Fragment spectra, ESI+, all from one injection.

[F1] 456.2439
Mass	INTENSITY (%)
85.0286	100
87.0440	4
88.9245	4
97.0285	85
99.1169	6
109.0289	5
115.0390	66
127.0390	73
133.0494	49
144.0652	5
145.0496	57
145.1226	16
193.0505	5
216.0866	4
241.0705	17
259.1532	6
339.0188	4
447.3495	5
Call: Likely formula C19H34O11 ([M+NH4]+, ion C19H38NO11+). Confidence 0.98. tR 171 s.
Fragment ions: 259.1532 = C13H23O5+; 241.0705 = C11H13O6+; 216.0866 = C9H14NO5+; 193.0505 = C10H9O4+; 145.1226 = C8H17O2+; 145.0496 = C6H9O4+; 133.0494 = C5H9O4+; 127.0390 = C6H7O3+; 115.0390 = C5H7O3+; 109.0289 = C6H5O2+; 99.1169 = C7H15+; 97.0285 = C5H5O2+; 87.0440 = C4H7O2+; 85.0286 = C4H5O2+

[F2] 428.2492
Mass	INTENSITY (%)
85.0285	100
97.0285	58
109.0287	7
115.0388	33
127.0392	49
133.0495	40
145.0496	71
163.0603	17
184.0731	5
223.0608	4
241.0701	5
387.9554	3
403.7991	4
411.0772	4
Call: Likely formula C18H34O10 ([M+NH4]+, ion C18H38NO10+). Class: Fatty Acyls. Confidence 1.00. tR 172 s.
Fragment ions: 163.0603 = C6H11O5+; 145.0496 = C6H9O4+; 133.0495 = C5H9O4+; 127.0392 = C6H7O3+; 115.0388 = C5H7O3+; 109.0287 = C6H5O2+; 97.0285 = C5H5O2+; 85.0285 = C4H5O2+

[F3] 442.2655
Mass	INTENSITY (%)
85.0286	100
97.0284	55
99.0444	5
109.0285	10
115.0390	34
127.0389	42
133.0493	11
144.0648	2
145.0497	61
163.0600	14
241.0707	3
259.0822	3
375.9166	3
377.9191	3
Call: [M+NH4]+ of C19H36O10: CCCCCCCCOC1OC(COC2OCC(O)C(O)C2O)C(O)C(O)C1O, or an isomer much like it. Confidence 0.96. tR 188 s.
Chance of each structure for C19H36O10 [M+NH4]+: CCCCCCCCOC1OC(COC2OCC(O)C(O)C2O)C(O)C(O)C1O 14%; other 86%
Fragment ions: 163.0600 = C6H11O5+; 145.0497 = C6H9O4+; 133.0493 = C5H9O4+; 127.0389 = C6H7O3+; 115.0390 = C5H7O3+; 109.0285 = C6H5O2+; 99.0444 = C5H7O2+; 97.0284 = C5H5O2+; 85.0286 = C4H5O2+

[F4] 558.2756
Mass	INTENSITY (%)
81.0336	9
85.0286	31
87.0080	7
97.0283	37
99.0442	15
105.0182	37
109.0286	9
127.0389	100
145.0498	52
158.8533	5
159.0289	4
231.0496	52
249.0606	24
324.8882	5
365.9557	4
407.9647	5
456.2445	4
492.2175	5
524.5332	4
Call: Likely formula C23H40O14 ([M+NH4]+, ion C23H44NO14+). Confidence 0.96. tR 189 s.
Fragment ions: 456.2445 = C19H38NO11+; 249.0606 = C9H13O8+; 231.0496 = C9H11O7+; 159.0289 = C6H7O5+; 145.0498 = C6H9O4+; 127.0389 = C6H7O3+; 109.0286 = C6H5O2+; 105.0182 = C3H5O4+; 99.0442 = C5H7O2+; 97.0283 = C5H5O2+; 87.0080 = C3H3O3+; 85.0286 = C4H5O2+; 81.0336 = C5H5O+

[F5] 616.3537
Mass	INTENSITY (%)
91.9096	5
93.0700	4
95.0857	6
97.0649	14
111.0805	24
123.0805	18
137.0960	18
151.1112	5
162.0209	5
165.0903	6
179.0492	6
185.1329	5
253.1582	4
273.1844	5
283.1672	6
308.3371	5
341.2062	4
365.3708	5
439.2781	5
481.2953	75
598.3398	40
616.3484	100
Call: Best formula C38H44F3N3O as [M+H]+; not identified further. tR 190 s.
Fragment ions: 616.3484 = C38H45F3N3O+ (precursor); 598.3398 = C38H43F3N3+; 481.2953 = C31H38F3N+•; 439.2781 = C32H36F+; 341.2062 = C23H27F2+; 283.1672 = C17H22F3+; 253.1582 = C18H21O+; 179.0492 = C13H7O+; 151.1112 = C10H15O+; 137.0960 = C9H13O+; 123.0805 = C8H11O+; 111.0805 = C7H11O+; 97.0649 = C6H9O+; 95.0857 = C7H11+; 93.0700 = C7H9+

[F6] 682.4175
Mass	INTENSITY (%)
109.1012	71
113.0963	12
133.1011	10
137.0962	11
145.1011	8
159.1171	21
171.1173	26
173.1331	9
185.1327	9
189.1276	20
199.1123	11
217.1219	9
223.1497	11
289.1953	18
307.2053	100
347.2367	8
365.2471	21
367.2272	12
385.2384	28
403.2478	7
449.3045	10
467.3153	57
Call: Likely formula C36H56O11 ([M+NH4]+, ion C36H60NO11+). Class: Steroids and steroid derivatives. Confidence 0.95. tR 191 s.
Fragment ions: 403.2478 = C24H35O5+; 385.2384 = C24H33O4+; 367.2272 = C24H31O3+; 365.2471 = C25H33O2+; 347.2367 = C25H31O+; 307.2053 = C22H27O+; 289.1953 = C22H25+; 217.1219 = C14H17O2+; 199.1123 = C14H15O+; 189.1276 = C13H17O+; 185.1327 = C14H17+; 173.1331 = C13H17+; 171.1173 = C13H15+; 159.1171 = C12H15+; 145.1011 = C11H13+; 137.0962 = C9H13O+; 133.1011 = C10H13+; 113.0963 = C7H13O+; 109.1012 = C8H13+

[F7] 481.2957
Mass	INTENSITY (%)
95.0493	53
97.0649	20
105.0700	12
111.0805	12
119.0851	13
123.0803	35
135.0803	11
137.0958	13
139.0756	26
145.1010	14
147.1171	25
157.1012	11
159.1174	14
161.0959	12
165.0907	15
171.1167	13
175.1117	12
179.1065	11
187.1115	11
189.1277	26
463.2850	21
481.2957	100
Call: The ion is C30H41O5+. Class: Steroids and steroid derivatives. Confidence 1.00. tR 192 s.
Fragment ions: 481.2957 = C30H41O5+ (precursor); 463.2850 = C30H39O4+; 189.1277 = C13H17O+; 187.1115 = C13H15O+; 179.1065 = C11H15O2+; 175.1117 = C12H15O+; 171.1167 = C13H15+; 165.0907 = C10H13O2+; 161.0959 = C11H13O+; 159.1174 = C12H15+; 157.1012 = C12H13+; 147.1171 = C11H15+; 145.1010 = C11H13+; 139.0756 = C8H11O2+; 137.0958 = C9H13O+; 135.0803 = C9H11O+; 123.0803 = C8H11O+; 119.0851 = C9H11+; 111.0805 = C7H11O+; 105.0700 = C8H9+; 97.0649 = C6H9O+; 95.0493 = C6H7O+

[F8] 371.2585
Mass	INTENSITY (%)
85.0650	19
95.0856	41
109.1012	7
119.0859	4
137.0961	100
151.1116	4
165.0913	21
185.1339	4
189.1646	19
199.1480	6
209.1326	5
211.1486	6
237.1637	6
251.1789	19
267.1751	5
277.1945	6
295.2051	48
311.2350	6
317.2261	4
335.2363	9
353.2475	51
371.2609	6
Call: The ion is C24H35O3+. Confidence 0.99. tR 195 s.
Fragment ions: 371.2609 = C24H35O3+ (precursor); 353.2475 = C24H33O2+; 335.2363 = C24H31O+; 317.2261 = C24H29+; 295.2051 = C21H27O+; 277.1945 = C21H25+; 267.1751 = C19H23O+; 251.1789 = C19H23+; 237.1637 = C18H21+; 211.1486 = C16H19+; 209.1326 = C16H17+; 199.1480 = C15H19+; 189.1646 = C14H21+; 165.0913 = C10H13O2+; 151.1116 = C10H15O+; 137.0961 = C9H13O+; 119.0859 = C9H11+; 109.1012 = C8H13+; 95.0856 = C7H11+; 85.0650 = C5H9O+

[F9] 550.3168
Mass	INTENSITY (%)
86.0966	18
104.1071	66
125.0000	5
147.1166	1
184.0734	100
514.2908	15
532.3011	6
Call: The ion is C26H49NO9P+. Class: Glycerophospholipids. Confidence 0.93. tR 196 s.
Fragment ions: 514.2908 = C26H45NO7P+; 184.0734 = C5H15NO4P+; 125.0000 = C2H6O4P+; 104.1071 = C5H14NO+; 86.0966 = C5H12N+

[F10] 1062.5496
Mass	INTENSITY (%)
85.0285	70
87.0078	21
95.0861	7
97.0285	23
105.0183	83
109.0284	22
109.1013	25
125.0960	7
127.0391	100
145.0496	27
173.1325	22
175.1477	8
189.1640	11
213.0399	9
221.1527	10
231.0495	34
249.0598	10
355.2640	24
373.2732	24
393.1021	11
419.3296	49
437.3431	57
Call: Likely formula C51H80O22 ([M+NH4]+, ion C51H84NO22+). Confidence 0.97. tR 198 s.
Fragment ions: 437.3431 = C30H45O2+; 419.3296 = C30H43O+; 393.1021 = C15H21O12+; 373.2732 = C24H37O3+; 355.2640 = C24H35O2+; 249.0598 = C9H13O8+; 231.0495 = C9H11O7+; 221.1527 = C14H21O2+; 213.0399 = C9H9O6+; 189.1640 = C14H21+; 175.1477 = C13H19+; 173.1325 = C13H17+; 145.0496 = C6H9O4+; 127.0391 = C6H7O3+; 125.0960 = C8H13O+; 109.1013 = C8H13+; 109.0284 = C6H5O2+; 105.0183 = C3H5O4+; 97.0285 = C5H5O2+; 95.0861 = C7H11+; 87.0078 = C3H3O3+; 85.0285 = C4H5O2+

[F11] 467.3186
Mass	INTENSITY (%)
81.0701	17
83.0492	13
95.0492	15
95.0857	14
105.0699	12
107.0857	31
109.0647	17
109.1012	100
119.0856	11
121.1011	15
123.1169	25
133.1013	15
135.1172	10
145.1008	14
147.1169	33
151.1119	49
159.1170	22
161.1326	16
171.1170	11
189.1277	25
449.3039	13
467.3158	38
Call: The ion is C30H43O4+. Confidence 0.97. tR 201 s.
Fragment ions: 467.3158 = C30H43O4+ (precursor); 449.3039 = C30H41O3+; 189.1277 = C13H17O+; 171.1170 = C13H15+; 161.1326 = C12H17+; 159.1170 = C12H15+; 151.1119 = C10H15O+; 147.1169 = C11H15+; 145.1008 = C11H13+; 135.1172 = C10H15+; 133.1013 = C10H13+; 123.1169 = C9H15+; 121.1011 = C9H13+; 119.0856 = C9H11+; 109.1012 = C8H13+; 109.0647 = C7H9O+; 107.0857 = C8H11+; 105.0699 = C8H9+; 95.0857 = C7H11+; 95.0492 = C6H7O+; 83.0492 = C5H7O+; 81.0701 = C6H9+

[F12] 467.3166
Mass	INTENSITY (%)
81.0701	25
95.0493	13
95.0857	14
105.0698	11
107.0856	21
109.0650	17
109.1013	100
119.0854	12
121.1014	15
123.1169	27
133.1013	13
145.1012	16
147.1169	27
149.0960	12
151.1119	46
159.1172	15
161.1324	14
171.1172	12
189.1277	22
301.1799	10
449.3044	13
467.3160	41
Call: The ion is C30H43O4+. Confidence 0.97. tR 201 s.
Fragment ions: 467.3160 = C30H43O4+ (precursor); 449.3044 = C30H41O3+; 301.1799 = C19H25O3+; 189.1277 = C13H17O+; 171.1172 = C13H15+; 161.1324 = C12H17+; 159.1172 = C12H15+; 151.1119 = C10H15O+; 149.0960 = C10H13O+; 147.1169 = C11H15+; 145.1012 = C11H13+; 133.1013 = C10H13+; 123.1169 = C9H15+; 121.1014 = C9H13+; 119.0854 = C9H11+; 109.1013 = C8H13+; 109.0650 = C7H9O+; 107.0856 = C8H11+; 105.0698 = C8H9+; 95.0857 = C7H11+; 95.0493 = C6H7O+; 81.0701 = C6H9+

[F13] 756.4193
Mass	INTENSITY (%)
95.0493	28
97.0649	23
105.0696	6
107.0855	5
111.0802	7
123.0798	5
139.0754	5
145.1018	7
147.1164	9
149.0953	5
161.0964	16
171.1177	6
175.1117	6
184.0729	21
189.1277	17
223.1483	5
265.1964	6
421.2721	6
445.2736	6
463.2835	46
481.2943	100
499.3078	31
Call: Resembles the [M+NH4]+ spectrum of Cucurbitacin B 2-O-beta-D-glucoside (CC(=O)OC(C)(C)C=CC(=O)C(C)(O)C1C(O)CC2(C)C3CC=C4C(CC(OC5OC(CO)C(O)C(O)C5O)C(=O)C4(C)C)C3(C)C(=O)CC12C, m/z 738.4059); the precursor differs by +H2O. That gives C38H62NO14+. The scaffold is a hypothesis. tR 201 s.
Fragment ions: 499.3078 = C30H43O6+; 223.1483 = C17H19+; 189.1277 = C13H17O+; 175.1117 = C12H15O+; 171.1177 = C13H15+; 161.0964 = C11H13O+; 149.0953 = C10H13O+; 147.1164 = C11H15+; 145.1018 = C11H13+; 139.0754 = C8H11O2+; 123.0798 = C8H11O+; 111.0802 = C7H11O+; 107.0855 = C8H11+; 105.0696 = C8H9+; 97.0649 = C6H9O+; 95.0493 = C6H7O+

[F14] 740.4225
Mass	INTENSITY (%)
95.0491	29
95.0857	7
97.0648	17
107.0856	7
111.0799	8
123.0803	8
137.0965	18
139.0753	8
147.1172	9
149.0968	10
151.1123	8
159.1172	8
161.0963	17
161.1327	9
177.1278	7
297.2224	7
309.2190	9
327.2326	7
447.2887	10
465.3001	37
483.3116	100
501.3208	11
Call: Likely formula C38H58O13 ([M+NH4]+, ion C38H62NO13+). Confidence 0.97. tR 204 s.
Chance of each structure for C38H58O13 [M+NH4]+: CC(=O)OC(C)(C)C=CC(=O)C(C)(O)C1C(O)CC2(C)C3CC=C4C(CC(OC5OC(CO)C(O)C(O)C5O)C(O)C4(C)C)C3(C)C(=O)CC12C 20%; other 80%
Fragment ions: 501.3208 = C30H45O6+; 483.3116 = C30H43O5+; 327.2326 = C22H31O2+; 297.2224 = C21H29O+; 177.1278 = C12H17O+; 161.1327 = C12H17+; 161.0963 = C11H13O+; 159.1172 = C12H15+; 151.1123 = C10H15O+; 149.0968 = C10H13O+; 147.1172 = C11H15+; 139.0753 = C8H11O2+; 137.0965 = C9H13O+; 123.0803 = C8H11O+; 111.0799 = C7H11O+; 107.0856 = C8H11+; 97.0648 = C6H9O+; 95.0857 = C7H11+; 95.0491 = C6H7O+

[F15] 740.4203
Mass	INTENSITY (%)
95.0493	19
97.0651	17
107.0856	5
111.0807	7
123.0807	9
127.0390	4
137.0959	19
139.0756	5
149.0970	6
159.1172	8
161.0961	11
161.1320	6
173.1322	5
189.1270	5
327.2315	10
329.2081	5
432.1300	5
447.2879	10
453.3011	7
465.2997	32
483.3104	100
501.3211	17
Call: Likely formula C38H58O13 ([M+NH4]+, ion C38H62NO13+). Confidence 0.95. tR 204 s.
Chance of each structure for C38H58O13 [M+NH4]+: CC(=O)OC(C)(C)C=CC(=O)C(C)(O)C1C(O)CC2(C)C3CC=C4C(CC(OC5OC(CO)C(O)C(O)C5O)C(O)C4(C)C)C3(C)C(=O)CC12C 20%; other 80%
Fragment ions: 501.3211 = C30H45O6+; 483.3104 = C30H43O5+; 453.3011 = C29H41O4+; 327.2315 = C22H31O2+; 189.1270 = C13H17O+; 173.1322 = C13H17+; 161.1320 = C12H17+; 161.0961 = C11H13O+; 159.1172 = C12H15+; 149.0970 = C10H13O+; 139.0756 = C8H11O2+; 137.0959 = C9H13O+; 127.0390 = C6H7O3+; 123.0807 = C8H11O+; 111.0807 = C7H11O+; 107.0856 = C8H11+; 97.0651 = C6H9O+; 95.0493 = C6H7O+

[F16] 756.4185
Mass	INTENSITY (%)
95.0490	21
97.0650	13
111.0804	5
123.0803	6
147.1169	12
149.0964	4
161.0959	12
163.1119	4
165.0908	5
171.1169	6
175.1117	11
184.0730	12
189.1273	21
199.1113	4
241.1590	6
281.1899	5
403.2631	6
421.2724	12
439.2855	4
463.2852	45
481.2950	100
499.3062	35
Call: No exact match. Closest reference: Cucurbitacin B 2-O-beta-D-glucoside, CC(=O)OC(C)(C)C=CC(=O)C(C)(O)C1C(O)CC2(C)C3CC=C4C(CC(OC5OC(CO)C(O)C(O)C5O)C(=O)C4(C)C)C3(C)C(=O)CC12C ([M+NH4]+ 738.4059), shifted by +18.0106 (+H2O). Ion formula C38H62NO14+. Treat the relationship as a lead only. tR 211 s.
Fragment ions: 499.3062 = C30H43O6+; 439.2855 = C28H39O4+; 241.1590 = C17H21O+; 199.1113 = C14H15O+; 189.1273 = C13H17O+; 175.1117 = C12H15O+; 171.1169 = C13H15+; 163.1119 = C11H15O+; 161.0959 = C11H13O+; 149.0964 = C10H13O+; 147.1169 = C11H15+; 123.0803 = C8H11O+; 111.0804 = C7H11O+; 97.0650 = C6H9O+; 95.0490 = C6H7O+

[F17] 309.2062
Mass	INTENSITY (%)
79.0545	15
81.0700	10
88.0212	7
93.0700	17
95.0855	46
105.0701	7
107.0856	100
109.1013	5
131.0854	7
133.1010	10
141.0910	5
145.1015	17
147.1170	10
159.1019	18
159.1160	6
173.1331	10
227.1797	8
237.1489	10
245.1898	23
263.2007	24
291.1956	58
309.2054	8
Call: The ion is C18H29O4+. Confidence 0.98. tR 211 s.
Fragment ions: 309.2054 = C18H29O4+ (precursor); 291.1956 = C18H27O3+; 263.2007 = C17H27O2+; 245.1898 = C17H25O+; 237.1489 = C14H21O3+; 227.1797 = C17H23+; 173.1331 = C13H17+; 159.1160 = C12H15+; 159.1019 = C8H15O3+; 147.1170 = C11H15+; 145.1015 = C11H13+; 141.0910 = C8H13O2+; 133.1010 = C10H13+; 131.0854 = C10H11+; 109.1013 = C8H13+; 107.0856 = C8H11+; 105.0701 = C8H9+; 95.0855 = C7H11+; 93.0700 = C7H9+; 81.0700 = C6H9+; 79.0545 = C6H7+

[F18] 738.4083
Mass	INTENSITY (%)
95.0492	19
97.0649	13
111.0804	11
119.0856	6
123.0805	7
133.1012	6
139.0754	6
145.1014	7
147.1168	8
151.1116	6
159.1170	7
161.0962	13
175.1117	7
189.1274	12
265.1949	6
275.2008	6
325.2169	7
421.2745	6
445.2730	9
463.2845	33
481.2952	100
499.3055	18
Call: [M+NH4]+ of C38H56O13. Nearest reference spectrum Cucurbitacin B 2-O-beta-D-glucoside, CC(=O)OC(C)(C)C=CC(=O)C(C)(O)C1C(O)CC2(C)C3CC=C4C(CC(OC5OC(CO)C(O)C(O)C5O)C(=O)C4(C)C)C3(C)C(=O)CC12C; the fit is partial, so an isomer is as likely. tR 215 s.
Fragment ions: 481.2952 = C30H41O5+; 421.2745 = C28H37O3+; 325.2169 = C22H29O2+; 265.1949 = C20H25+; 189.1274 = C13H17O+; 175.1117 = C12H15O+; 161.0962 = C11H13O+; 159.1170 = C12H15+; 151.1116 = C10H15O+; 147.1168 = C11H15+; 145.1014 = C11H13+; 139.0754 = C8H11O2+; 133.1012 = C10H13+; 123.0805 = C8H11O+; 119.0856 = C9H11+; 111.0804 = C7H11O+; 97.0649 = C6H9O+; 95.0492 = C6H7O+

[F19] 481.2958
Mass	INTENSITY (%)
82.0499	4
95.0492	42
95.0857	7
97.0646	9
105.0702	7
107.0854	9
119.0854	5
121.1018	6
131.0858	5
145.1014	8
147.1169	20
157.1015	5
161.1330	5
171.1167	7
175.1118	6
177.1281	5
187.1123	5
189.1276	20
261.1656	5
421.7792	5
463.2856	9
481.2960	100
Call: The ion is C30H41O5+. Class: Steroids and steroid derivatives. Confidence 1.00. tR 216 s.
Fragment ions: 481.2960 = C30H41O5+ (precursor); 463.2856 = C30H39O4+; 189.1276 = C13H17O+; 187.1123 = C13H15O+; 177.1281 = C12H17O+; 175.1118 = C12H15O+; 171.1167 = C13H15+; 161.1330 = C12H17+; 157.1015 = C12H13+; 147.1169 = C11H15+; 145.1014 = C11H13+; 131.0858 = C10H11+; 121.1018 = C9H13+; 119.0854 = C9H11+; 107.0854 = C8H11+; 105.0702 = C8H9+; 97.0646 = C6H9O+; 95.0857 = C7H11+; 95.0492 = C6H7O+

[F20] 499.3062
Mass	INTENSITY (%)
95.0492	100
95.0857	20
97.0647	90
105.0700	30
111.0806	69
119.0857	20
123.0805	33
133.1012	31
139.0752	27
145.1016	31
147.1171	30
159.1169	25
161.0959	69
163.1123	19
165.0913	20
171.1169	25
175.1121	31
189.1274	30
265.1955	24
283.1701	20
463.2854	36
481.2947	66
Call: The ion is C30H43O6+. Class: Steroids and steroid derivatives. Confidence 1.00. tR 216 s.
Fragment ions: 481.2947 = C30H41O5+; 463.2854 = C30H39O4+; 283.1701 = C19H23O2+; 265.1955 = C20H25+; 189.1274 = C13H17O+; 175.1121 = C12H15O+; 171.1169 = C13H15+; 165.0913 = C10H13O2+; 163.1123 = C11H15O+; 161.0959 = C11H13O+; 159.1169 = C12H15+; 147.1171 = C11H15+; 145.1016 = C11H13+; 139.0752 = C8H11O2+; 133.1012 = C10H13+; 123.0805 = C8H11O+; 119.0857 = C9H11+; 111.0806 = C7H11O+; 105.0700 = C8H9+; 97.0647 = C6H9O+; 95.0857 = C7H11+; 95.0492 = C6H7O+

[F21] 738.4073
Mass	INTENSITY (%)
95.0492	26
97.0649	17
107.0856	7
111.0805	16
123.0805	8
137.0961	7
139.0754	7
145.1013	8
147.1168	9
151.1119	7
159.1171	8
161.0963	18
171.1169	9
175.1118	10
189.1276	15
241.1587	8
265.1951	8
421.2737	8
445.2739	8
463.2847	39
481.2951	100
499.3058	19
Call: C38H56O13, seen as [M+NH4]+. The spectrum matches Cucurbitacin B 2-O-beta-D-glucoside, CC(=O)OC(C)(C)C=CC(=O)C(C)(O)C1C(O)CC2(C)C3CC=C4C(CC(OC5OC(CO)C(O)C(O)C5O)C(=O)C4(C)C)C3(C)C(=O)CC12C (MSI level 2). Stereochemistry is not determined. tR 220 s.
Fragment ions: 481.2951 = C30H41O5+; 421.2737 = C28H37O3+; 265.1951 = C20H25+; 241.1587 = C17H21O+; 189.1276 = C13H17O+; 175.1118 = C12H15O+; 171.1169 = C13H15+; 161.0963 = C11H13O+; 159.1171 = C12H15+; 151.1119 = C10H15O+; 147.1168 = C11H15+; 145.1013 = C11H13+; 139.0754 = C8H11O2+; 137.0961 = C9H13O+; 123.0805 = C8H11O+; 111.0805 = C7H11O+; 107.0856 = C8H11+; 97.0649 = C6H9O+; 95.0492 = C6H7O+

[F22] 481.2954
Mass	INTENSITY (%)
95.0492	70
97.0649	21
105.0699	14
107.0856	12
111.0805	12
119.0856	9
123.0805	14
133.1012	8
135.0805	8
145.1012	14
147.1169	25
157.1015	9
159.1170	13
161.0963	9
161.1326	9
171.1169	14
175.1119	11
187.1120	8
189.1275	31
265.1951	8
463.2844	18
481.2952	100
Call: The ion is C30H41O5+. Confidence 1.00. tR 221 s.
Fragment ions: 481.2952 = C30H41O5+ (precursor); 463.2844 = C30H39O4+; 265.1951 = C20H25+; 189.1275 = C13H17O+; 187.1120 = C13H15O+; 175.1119 = C12H15O+; 171.1169 = C13H15+; 161.1326 = C12H17+; 161.0963 = C11H13O+; 159.1170 = C12H15+; 157.1015 = C12H13+; 147.1169 = C11H15+; 145.1012 = C11H13+; 135.0805 = C9H11O+; 133.1012 = C10H13+; 123.0805 = C8H11O+; 119.0856 = C9H11+; 111.0805 = C7H11O+; 107.0856 = C8H11+; 105.0699 = C8H9+; 97.0649 = C6H9O+; 95.0492 = C6H7O+

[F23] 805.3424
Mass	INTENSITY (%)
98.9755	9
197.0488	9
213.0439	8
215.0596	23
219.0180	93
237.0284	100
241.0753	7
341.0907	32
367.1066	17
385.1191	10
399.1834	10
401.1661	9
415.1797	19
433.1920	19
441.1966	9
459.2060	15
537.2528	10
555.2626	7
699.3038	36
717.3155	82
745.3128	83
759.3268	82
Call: No annotation. tR 224 s.

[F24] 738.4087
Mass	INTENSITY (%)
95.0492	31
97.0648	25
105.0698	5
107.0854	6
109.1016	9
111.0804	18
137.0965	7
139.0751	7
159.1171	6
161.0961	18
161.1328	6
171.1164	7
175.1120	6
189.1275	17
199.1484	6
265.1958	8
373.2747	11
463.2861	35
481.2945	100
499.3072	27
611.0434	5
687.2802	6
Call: C38H56O13, [M+NH4]+: Cucurbitacin B 2-O-beta-D-glucoside or an isomer (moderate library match). CC(=O)OC(C)(C)C=CC(=O)C(C)(O)C1C(O)CC2(C)C3CC=C4C(CC(OC5OC(CO)C(O)C(O)C5O)C(=O)C4(C)C)C3(C)C(=O)CC12C. tR 230 s.
Fragment ions: 499.3072 = C30H43O6+; 481.2945 = C30H41O5+; 199.1484 = C15H19+; 189.1275 = C13H17O+; 175.1120 = C12H15O+; 171.1164 = C13H15+; 161.1328 = C12H17+; 161.0961 = C11H13O+; 159.1171 = C12H15+; 139.0751 = C8H11O2+; 137.0965 = C9H13O+; 111.0804 = C7H11O+; 109.1016 = C8H13+; 107.0854 = C8H11+; 105.0698 = C8H9+; 97.0648 = C6H9O+; 95.0492 = C6H7O+

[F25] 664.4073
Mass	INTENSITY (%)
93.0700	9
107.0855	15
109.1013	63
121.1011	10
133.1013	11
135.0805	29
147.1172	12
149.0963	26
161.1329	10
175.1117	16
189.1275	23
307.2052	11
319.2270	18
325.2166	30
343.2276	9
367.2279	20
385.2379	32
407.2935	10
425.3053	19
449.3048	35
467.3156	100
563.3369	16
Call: Likely formula C36H54O10 ([M+NH4]+, ion C36H58NO10+). Confidence 0.91. tR 233 s.
Chance of each structure for C36H54O10 [M+NH4]+: CC(C)=CC1CC(C)(O)C2C(CC3(C)C4CC=C5C(CC(OC6OC(CO)C(O)C(O)C6O)C(=O)C5(C)C)C4(C)C(=O)CC23C)O1 (in silico) 12%; other 88%
Fragment ions: 563.3369 = C35H47O6+; 467.3156 = C30H43O4+; 425.3053 = C28H41O3+; 407.2935 = C28H39O2+; 385.2379 = C24H33O4+; 367.2279 = C24H31O3+; 343.2276 = C22H31O3+; 325.2166 = C22H29O2+; 319.2270 = C20H31O3+; 307.2052 = C22H27O+; 189.1275 = C13H17O+; 175.1117 = C12H15O+; 161.1329 = C12H17+; 149.0963 = C10H13O+; 147.1172 = C11H15+; 135.0805 = C9H11O+; 133.1013 = C10H13+; 121.1011 = C9H13+; 109.1013 = C8H13+; 107.0855 = C8H11+; 93.0700 = C7H9+

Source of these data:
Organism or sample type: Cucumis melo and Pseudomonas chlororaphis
Mass spectrometer: Q Exactive
Preparation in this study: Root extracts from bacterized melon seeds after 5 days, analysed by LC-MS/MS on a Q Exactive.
Run details: strain: 3610; time: 5 days; setting: root position: extremo; material: seed root
Data set: Bacterized roots 3
